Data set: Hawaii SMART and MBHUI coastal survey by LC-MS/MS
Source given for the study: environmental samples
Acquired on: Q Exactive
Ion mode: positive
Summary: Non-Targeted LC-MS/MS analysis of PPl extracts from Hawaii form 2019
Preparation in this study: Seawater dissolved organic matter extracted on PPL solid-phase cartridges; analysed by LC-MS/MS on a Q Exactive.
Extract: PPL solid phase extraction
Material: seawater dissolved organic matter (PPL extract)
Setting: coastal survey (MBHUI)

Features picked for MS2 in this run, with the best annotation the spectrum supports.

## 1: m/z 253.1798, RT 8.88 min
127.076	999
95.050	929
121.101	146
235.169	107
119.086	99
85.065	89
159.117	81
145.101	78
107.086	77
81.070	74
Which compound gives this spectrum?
Ion formula C15H25O3+; adduct and structure open. Estimated probability 1.00.
Annotated peaks: 235.169 C15H23O2+ (loss of H2O) | 159.117 C12H15+ (loss of C3H10O3) | 127.076 C7H11O2+ | 121.101 C9H13+ | 119.086 C9H11+ | 107.086 C8H11+ | 95.050 C6H7O+ | 85.065 C5H9O+ | 81.070 C6H9+

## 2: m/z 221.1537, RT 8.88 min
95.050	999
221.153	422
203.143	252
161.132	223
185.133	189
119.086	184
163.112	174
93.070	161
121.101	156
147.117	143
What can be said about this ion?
Ion formula C14H21O2+; adduct and structure open. Estimated probability 1.00.
Annotated peaks: 221.153 precursor | 203.143 C14H19O+ (loss of H2O) | 185.133 C14H17+ (loss of 2 H2O) | 163.112 C11H15O+ (loss of C3H6O) | 161.132 C12H17+ (loss of C2H4O2) | 147.117 C11H15+ (loss of C3H6O2) | 121.101 C9H13+ | 119.086 C9H11+ | 95.050 C6H7O+ | 93.070 C7H9+

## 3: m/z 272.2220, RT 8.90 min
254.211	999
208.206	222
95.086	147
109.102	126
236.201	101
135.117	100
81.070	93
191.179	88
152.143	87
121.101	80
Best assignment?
Likely formula C15H29NO3 ([M+H]+, ion C15H30NO3+). Estimated probability 0.98.
Annotated peaks: 254.211 C15H28NO2+ (loss of H2O) | 236.201 C15H26NO+ (loss of 2 H2O) | 208.206 C14H26N+ (loss of CH2O2 + H2O) | 191.179 C14H23+ (loss of CH7NO3) | 152.143 C10H18N+ | 135.117 C10H15+ | 121.101 C9H13+ | 109.102 C8H13+ | 95.086 C7H11+ | 81.070 C6H9+
Structure candidates for C15H29NO3 [M+H]+, most likely first: 0.16 15-amino-15-oxopentadecanoic acid, NC(=O)CCCCCCCCCCCCCC(=O)O (in silico) | 0.84 something else

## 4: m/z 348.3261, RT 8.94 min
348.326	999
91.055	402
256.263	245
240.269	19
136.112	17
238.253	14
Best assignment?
Ion formula C23H42NO+; adduct and structure open. Estimated probability 1.00.
Annotated peaks: 348.326 precursor | 256.263 C16H34NO+ (loss of C7H8) | 240.269 C16H34N+ | 136.112 C9H14N+ | 91.055 C7H7+

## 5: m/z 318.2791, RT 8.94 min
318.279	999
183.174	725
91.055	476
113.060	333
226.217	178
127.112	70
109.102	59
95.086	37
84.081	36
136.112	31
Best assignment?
Ion formula C21H36NO+; adduct and structure open. Estimated probability 1.00.
Annotated peaks: 318.279 precursor | 226.217 C14H28NO+ (loss of C7H8) | 183.174 C12H23O+ | 136.112 C9H14N+ | 127.112 C8H15O+ | 109.102 C8H13+ | 95.086 C7H11+ | 91.055 C7H7+ | 84.081 C5H10N+

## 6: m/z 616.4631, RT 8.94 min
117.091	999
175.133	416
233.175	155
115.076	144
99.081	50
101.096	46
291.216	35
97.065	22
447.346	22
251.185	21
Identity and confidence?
PPG (10), CC(O)COC(C)COC(C)COC(C)COC(C)COC(C)COC(C)COC(C)COC(C)COC(C)CO or a close isomer (C30H62O11, [M+NH4]+). Likely class: Organooxygen compounds. Estimated probability 0.95.
Annotated peaks: 233.175 C12H25O4+ | 175.133 C9H19O3+ | 117.091 C6H13O2+ | 115.076 C6H11O2+ | 101.096 C6H13O+ | 99.081 C6H11O+
Structure candidates for C30H62O11 [M+NH4]+, most likely first: 0.48 PPG (10), CC(O)COC(C)COC(C)COC(C)COC(C)COC(C)COC(C)COC(C)COC(C)COC(C)CO | 0.10 CC(O)COC(C)COC(C)COC(C)COC(C)COCC(C)OCC(C)OCC(C)OCC(C)OCC(C)O | 0.42 something else

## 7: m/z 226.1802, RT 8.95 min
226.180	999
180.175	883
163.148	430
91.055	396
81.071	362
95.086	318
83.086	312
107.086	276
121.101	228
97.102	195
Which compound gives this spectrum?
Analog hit: Brassylic acid | O=C(O)CCCCCCCCCCCC(=O)O | [M+H-H2O]+ | delta -0.9840 | +HN -O. (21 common, 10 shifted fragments) Ion formula C13H24NO2+. Suggests O replaced by NH (such as acid to amide). The link is tentative.
Annotated peaks: 226.180 precursor | 180.175 C12H22N+ (loss of CH2O2) | 163.148 C12H19+ (loss of CH5NO2) | 121.101 C9H13+ | 107.086 C8H11+ | 97.102 C7H13+ | 95.086 C7H11+ | 91.055 C7H7+ | 83.086 C6H11+ | 81.071 C6H9+

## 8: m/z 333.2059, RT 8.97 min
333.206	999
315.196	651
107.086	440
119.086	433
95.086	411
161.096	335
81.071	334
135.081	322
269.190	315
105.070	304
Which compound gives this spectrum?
Level 3: related to the [M+H-H2O]+ ion of 7-hydroxy-10-(hydroxymethyl)-4,8,11,15-tetramethylbicyclo[11.2.0]pentadeca-4,8,14-trien-6-one, CC1=CC(=O)C(O)C(C)=CC(CO)C(C)CC2C=C(C)C2CC1, with +O2 (+31.9898 Da). (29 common, 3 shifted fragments) Ion formula C20H29O4+. The link is tentative.
Annotated peaks: 333.206 precursor | 315.196 C20H27O3+ (loss of H2O) | 161.096 C11H13O+ | 135.081 C9H11O+ | 119.086 C9H11+ | 107.086 C8H11+ | 105.070 C8H9+ | 95.086 C7H11+ | 81.071 C6H9+

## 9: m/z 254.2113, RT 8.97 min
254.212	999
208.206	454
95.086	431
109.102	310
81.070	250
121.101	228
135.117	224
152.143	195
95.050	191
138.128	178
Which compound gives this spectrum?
Ion formula C15H28NO2+; adduct and structure open. Estimated probability 0.99.
Annotated peaks: 254.212 precursor | 208.206 C14H26N+ (loss of CH2O2) | 152.143 C10H18N+ | 138.128 C9H16N+ | 135.117 C10H15+ | 121.101 C9H13+ | 109.102 C8H13+ | 95.086 C7H11+ | 95.050 C6H7O+ | 81.070 C6H9+

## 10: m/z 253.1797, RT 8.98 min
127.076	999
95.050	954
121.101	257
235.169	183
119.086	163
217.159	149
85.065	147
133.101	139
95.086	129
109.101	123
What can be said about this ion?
Likely formula C15H24O3 ([M+H]+, ion C15H25O3+). Estimated probability 0.89.
Annotated peaks: 235.169 C15H23O2+ (loss of H2O) | 217.159 C15H21O+ (loss of 2 H2O) | 133.101 C10H13+ | 127.076 C7H11O2+ | 121.101 C9H13+ | 119.086 C9H11+ | 109.101 C8H13+ | 95.086 C7H11+ | 95.050 C6H7O+ | 85.065 C5H9O+

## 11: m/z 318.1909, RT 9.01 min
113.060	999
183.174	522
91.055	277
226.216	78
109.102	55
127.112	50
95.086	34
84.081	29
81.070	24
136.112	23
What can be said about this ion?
Likely formula C15H24O6 ([M+NH4]+, ion C15H28NO6+). Estimated probability 0.92.
Annotated peaks: 183.174 C12H23O+ | 127.112 C8H15O+ | 113.060 C6H9O2+ | 109.102 C8H13+ | 91.055 C7H7+

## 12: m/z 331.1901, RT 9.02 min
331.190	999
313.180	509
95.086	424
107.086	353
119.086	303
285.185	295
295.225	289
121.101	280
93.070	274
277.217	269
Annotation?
Ion formula C20H27O4+; adduct and structure open. Estimated probability 1.00.
Annotated peaks: 331.190 precursor | 313.180 C20H25O3+ (loss of H2O) | 285.185 C19H25O2+ (loss of CH2O2) | 121.101 C9H13+ | 119.086 C9H11+ | 107.086 C8H11+ | 95.086 C7H11+ | 93.070 C7H9+
